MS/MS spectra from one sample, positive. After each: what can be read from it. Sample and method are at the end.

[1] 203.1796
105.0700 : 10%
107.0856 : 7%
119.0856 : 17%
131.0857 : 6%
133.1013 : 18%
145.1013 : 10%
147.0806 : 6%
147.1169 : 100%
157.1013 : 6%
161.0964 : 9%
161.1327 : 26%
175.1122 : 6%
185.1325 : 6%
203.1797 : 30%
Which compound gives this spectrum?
The ion is C15H23+. Observed at 598 s.
Peak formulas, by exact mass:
- 105.0700 C8H9+ (C7H14 lost)
- 107.0856 C8H11+ (C7H12 lost)
- 119.0856 C9H11+ (C6H12 lost)
- 131.0857 C10H11+ (C5H12 lost)
- 145.1013 C11H13+ (C4H10 lost)
- 147.1169 C11H15+ (C4H8 lost)
- 161.1327 C12H17+ (C3H6 lost)
- 203.1797 C15H23+ precursor

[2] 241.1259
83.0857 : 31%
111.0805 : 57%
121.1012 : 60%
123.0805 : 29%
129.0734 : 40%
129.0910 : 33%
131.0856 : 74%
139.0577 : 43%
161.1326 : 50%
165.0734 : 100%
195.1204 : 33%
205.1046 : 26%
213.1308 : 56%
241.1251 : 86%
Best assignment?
The ion is C13H21O2S+. Observed at 508 s.
Peak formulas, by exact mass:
- 83.0857 C6H11+
- 111.0805 C7H11O+
- 129.0734 C7H13S+
- 129.0910 C7H13O2+
- 131.0856 C10H11+
- 139.0577 C8H11S+
- 161.1326 C12H17+ (CH4O2S lost)
- 165.0734 C10H13S+ (C3H8O2 lost)
- 195.1204 C12H19S+ (CH2O2 lost)
- 205.1046 C13H17S+ (2 H2O lost)
- 213.1308 C12H21OS+ (CO lost)
- 241.1251 C13H21O2S+ precursor

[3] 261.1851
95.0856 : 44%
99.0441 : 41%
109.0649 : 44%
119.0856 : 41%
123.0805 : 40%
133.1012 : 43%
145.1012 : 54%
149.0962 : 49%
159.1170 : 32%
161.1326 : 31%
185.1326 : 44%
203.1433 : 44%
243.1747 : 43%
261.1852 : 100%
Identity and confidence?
The ion is C17H25O2+. Observed at 514 s.
Peak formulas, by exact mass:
- 95.0856 C7H11+
- 99.0441 C5H7O2+
- 109.0649 C7H9O+
- 119.0856 C9H11+
- 145.1012 C11H13+
- 159.1170 C12H15+
- 161.1326 C12H17+
- 185.1326 C14H17+ (C3H8O2 lost)
- 203.1433 C14H19O+ (C3H6O lost)
- 243.1747 C17H23O+ (H2O lost)
- 261.1852 C17H25O2+ precursor

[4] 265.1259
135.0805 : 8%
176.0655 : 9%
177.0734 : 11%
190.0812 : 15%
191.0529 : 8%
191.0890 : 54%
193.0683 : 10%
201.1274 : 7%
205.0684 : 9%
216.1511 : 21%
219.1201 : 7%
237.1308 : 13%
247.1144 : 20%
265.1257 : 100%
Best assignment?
Tentative composition C15H21O2S+. Observed at 555 s.
Peak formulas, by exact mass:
- 176.0655 C11H12S+•
- 177.0734 C11H13S+ (C4H8O2 lost)
- 190.0812 C12H14S+•
- 191.0529 C11H11OS+ (C4H10O lost)
- 191.0890 C12H15S+ (C3H6O2 lost)
- 193.0683 C11H13OS+ (C4H8O lost)
- 201.1274 C14H17O+ (CH4OS lost)
- 205.0684 C12H13OS+ (C3H8O lost)
- 216.1511 C15H20O+•
- 219.1201 C14H19S+ (CH2O2 lost)
- 237.1308 C14H21OS+ (CO lost)
- 247.1144 C15H19OS+ (H2O lost)
- 265.1257 C15H21O2S+ precursor

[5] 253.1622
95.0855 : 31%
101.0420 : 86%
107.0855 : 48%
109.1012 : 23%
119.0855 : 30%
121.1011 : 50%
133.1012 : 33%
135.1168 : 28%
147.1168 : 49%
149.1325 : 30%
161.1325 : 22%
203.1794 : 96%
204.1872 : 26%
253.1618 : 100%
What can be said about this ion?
Ion C15H25OS+; neutral C15H24OS, RDBE 4; structure open. Observed at 588 s.
Peak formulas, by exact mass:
- 95.0855 C7H11+
- 101.0420 C5H9S+
- 107.0855 C8H11+
- 109.1012 C8H13+
- 119.0855 C9H11+
- 135.1168 C10H15+
- 147.1168 C11H15+
- 149.1325 C11H17+
- 161.1325 C12H17+ (C3H8OS lost)
- 203.1794 C15H23+ (H2OS lost)
- 204.1872 C15H24+•
- 253.1618 C15H25OS+ precursor

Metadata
Source given for the study: environmental samples
Acquired on: Q Exactive
Study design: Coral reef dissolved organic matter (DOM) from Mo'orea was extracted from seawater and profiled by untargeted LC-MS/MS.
Method: Q Exactive LC-MS/MS, PPL extract
Setting: coral reef, Mo'orea
Material: seawater DOM (PPL extract)
Dataset: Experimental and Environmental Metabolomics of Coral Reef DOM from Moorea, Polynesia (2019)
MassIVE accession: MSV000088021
